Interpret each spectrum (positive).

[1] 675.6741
[118.1230,8] C6H16NO+|[184.0749,13]|[321.3043,3]|[321.3246,3]|[338.3415,100] C22H44NO+|[498.3733,8]|[658.4373,9]|[675.6719,28] precursor
Call: Ion formula C44H87N2O2+; adduct and structure open. Retention time: 4.5 min.

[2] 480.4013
[88.1097,2]|[139.0748,8] C8H11O2+|[155.1755,3]|[207.0301,11]|[289.2917,7]|[307.3024,3]|[307.3107,4]|[397.2491,5]|[417.3750,16] C28H49O2+|[427.3669,19]|[445.3686,100] C29H49O3+|[463.3725,12]|[480.4032,21] precursor
Call: Ion C29H54NO4+, likely [M+NH4]+ of C29H50O4; structure open. Retention time: 5.0 min.

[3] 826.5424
[309.2646,2]|[309.2847,9]|[313.2753,3]|[436.3466,5]|[549.4893,100] C35H65O4+|[641.5106,3]|[808.5611,5]|[808.5901,6]|[809.5207,12] C41H78O13P+|[820.5388,7]
Call: phosphatidylinositol; PI 32:1; C41H77O13P; [M+NH4]+. Retention time: 5.2 min.

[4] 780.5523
[184.0737,21] C5H15NO4P+|[267.9997,5] C10H7NO6P+|[268.9957,5]|[281.0469,8]|[282.0495,6]|[283.0517,10] C16H12O3P+|[298.0801,6]|[341.0182,6]|[342.0181,8]|[343.0163,7]|[355.0665,6]|[356.0647,13]|[357.0673,19]|[358.0720,9]|[359.0797,10]|[371.1052,11]|[372.1013,8]|[373.1017,22]|[374.1011,12]|[375.0967,12]|[430.0840,6]|[431.0892,10]|[432.0768,6]|[433.0906,4]|[447.1201,19]|[448.1228,5]|[449.1088,6]|[503.1135,5]|[505.1115,11]|[506.1000,9]|[507.1046,6]|[523.1329,5]|[729.1407,4]|[745.1797,5]|[745.2032,11]|[780.5509,100] precursor
Call: phosphatidylcholine; PC 36:5; C44H78NO8P; [M+H]+. Retention time: 5.4 min.

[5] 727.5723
[184.0734,53] C5H15NO4P+|[336.1390,4]|[336.2645,3]|[392.2943,6]|[712.5023,9]|[727.5692,100] precursor
Call: [M+H]+ of SM 36:3;O2, C41H79N2O6P (rule-based lipid annotation). Retention time: 5.5 min.

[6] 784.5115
[207.9943,3]|[313.2702,6]|[375.1029,3]|[400.3484,2]|[429.3760,2]|[599.5056,100] C39H67O4+|[784.5027,78]
Call: Fragments are those of a phosphatidylserine. Mass fits PS 36:4, C42H74NO10P, as [M+H]+. Retention time: 5.5 min.

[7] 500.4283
[127.1120,4]|[149.1331,3]|[201.1481,25] C11H21O3+|[255.1953,6] C15H27O3+|[257.2066,5]|[265.2566,2]|[285.2444,8] C17H33O3+|[311.2607,3]|[339.2892,35] C21H39O3+|[465.3929,100] C29H53O4+|[483.3070,2]|[483.3999,12]|[500.4275,29] precursor
Call: Lipid: DG 8:0_18:1 (C29H54O5, [M+NH4]+). Retention time: 5.5 min.

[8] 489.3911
[131.0851,4] C10H11+|[137.0970,4] C9H13O+|[149.0954,5] C10H13O+|[151.0780,1]|[165.0912,5] C10H13O2+|[177.0912,13] C11H13O2+|[191.1408,3]|[205.1235,2]|[215.1459,2]|[219.1354,1]|[233.1503,2]|[247.1680,1]|[261.1845,1]|[275.1982,1]|[289.2184,3]|[303.2302,2]|[317.2521,1]|[345.2732,1]|[359.3025,2]|[373.3122,1]|[383.3657,3] C28H47+|[401.3344,1]|[401.3811,2]|[411.3631,2]|[429.3734,62] C29H49O2+|[489.3943,100] precursor
Call: Ion formula C31H53O4+; adduct and structure open. Retention time: 5.7 min.

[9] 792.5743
[339.2885,100] C21H39O3+|[407.3299,4]|[408.3388,2]|[705.5761,3]|[710.5987,2]|[757.5438,8]|[775.5470,28] C42H80O10P+|[792.5678,28] precursor
Call: Ion C42H83NO10P+, likely [M+NH4]+ of C42H79O10P; structure open. Class: Glycerophospholipids. Retention time: 5.7 min.

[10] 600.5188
[239.2349,3]|[253.2186,4]|[313.2744,43] C19H37O3+|[327.2545,34] C19H35O4+|[565.4828,100] C35H65O5+|[583.4592,2]|[583.4878,11]|[600.5180,41] precursor
Call: Tentative composition C35H70NO6+. Retention time: 5.9 min.

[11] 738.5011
[309.2779,3]|[309.2970,4]|[313.2794,12]|[367.2996,11]|[423.2418,13]|[549.4953,18]|[555.4708,3]|[555.4940,24]|[597.4893,100] C39H65O4+|[597.5349,3]|[679.4863,22]|[729.9996,4]|[738.5013,44] precursor
Call: Level 3: PE 36:5 | C41H72NO8P | [M+H]+. Retention time: 6.0 min.

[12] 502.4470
[81.0719,2]|[229.1803,19] C13H25O3+|[257.2104,11] C15H29O3+|[257.2226,4]|[285.2401,13]|[313.2765,22]|[467.4102,100] C29H55O4+|[502.4403,13]
Call: Fragments are those of a diacylglycerol. Mass fits DG 26:0, C29H56O5, as [M+NH4]+. Retention time: 6.1 min.

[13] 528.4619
[183.1731,2]|[229.1796,8] C13H25O3+|[255.1965,3]|[257.2126,17] C15H29O3+|[283.2285,18] C17H31O3+|[285.2437,16] C17H33O3+|[311.2591,16] C19H35O3+|[313.2749,4]|[339.2926,10]|[493.4260,100] C31H57O4+|[511.4372,9] C31H59O5+|[528.4651,32] precursor
Call: Ion C31H62NO5+, likely [M+NH4]+ of C31H58O5; structure open. Class: Glycerolipids. Retention time: 6.2 min.

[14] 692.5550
[184.0733,32] C5H15NO4P+|[356.9729,1]|[549.4829,2]|[550.5067,2]|[551.4930,12]|[577.5169,7] C37H69O4+|[692.5570,100] precursor
Call: Level 3: PC O-30:0 | C38H78NO7P | [M+H]+. Retention time: 6.2 min.

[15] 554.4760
[255.1949,3]|[257.2113,43] C15H29O3+|[263.2375,3]|[283.2276,23] C17H31O3+|[311.2587,25] C19H35O3+|[337.2752,48] C21H37O3+|[339.2897,4]|[519.4418,100] C33H59O4+|[537.4507,9] C33H61O5+|[554.4772,52] precursor
Call: Level 3: DG 30:2 | C33H60O5 | [M+NH4]+. Sum composition; the individual chains are not resolved. Retention time: 6.3 min.

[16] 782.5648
[146.9821,2] C2H5NaO4P+|[184.0730,1]|[577.5183,3]|[599.5039,11]|[723.4922,13] C39H73NaO8P+|[782.5682,100] precursor
Call: [M+Na]+ of PC 34:1, C42H82NO8P. Retention time: 6.6 min.

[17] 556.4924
[211.2061,2]|[257.2105,5] C15H29O3+|[285.2427,60] C17H33O3+|[311.2582,65] C19H35O3+|[339.2910,7] C21H39O3+|[521.4568,100] C33H61O4+|[539.4656,10] C33H63O5+|[556.4950,32] precursor
Call: Level 3: DG 14:0_16:1 | C33H62O5 | [M+NH4]+. Chain lengths come from the fragments; sn-positions and double-bond positions are open. Retention time: 6.7 min.

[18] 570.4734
[69.0760,2]|[95.0887,2]|[121.1038,2]|[127.1110,2]|[265.2558,3]|[271.1913,23] C15H27O4+|[297.2142,1]|[299.2200,3]|[325.2395,8] C19H33O4+|[327.2475,2]|[327.2578,7]|[353.2555,2]|[353.2722,8]|[355.2825,10]|[381.3022,9] C23H41O4+|[409.3327,65] C25H45O4+|[428.9822,2]|[437.3633,16] C27H49O4+|[465.3958,41] C29H53O4+|[493.4285,11] C31H57O4+|[570.4752,100] precursor
Call: triacylglycerol; TG 30:1; C33H60O6; [M+NH4]+. Only the total of carbons and double bonds is known. Retention time: 6.7 min.

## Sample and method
Source: Homo sapiens
Material: white adipose tissue
Treatment: vehicle control (untreated)
Method: positive ion mode
Study: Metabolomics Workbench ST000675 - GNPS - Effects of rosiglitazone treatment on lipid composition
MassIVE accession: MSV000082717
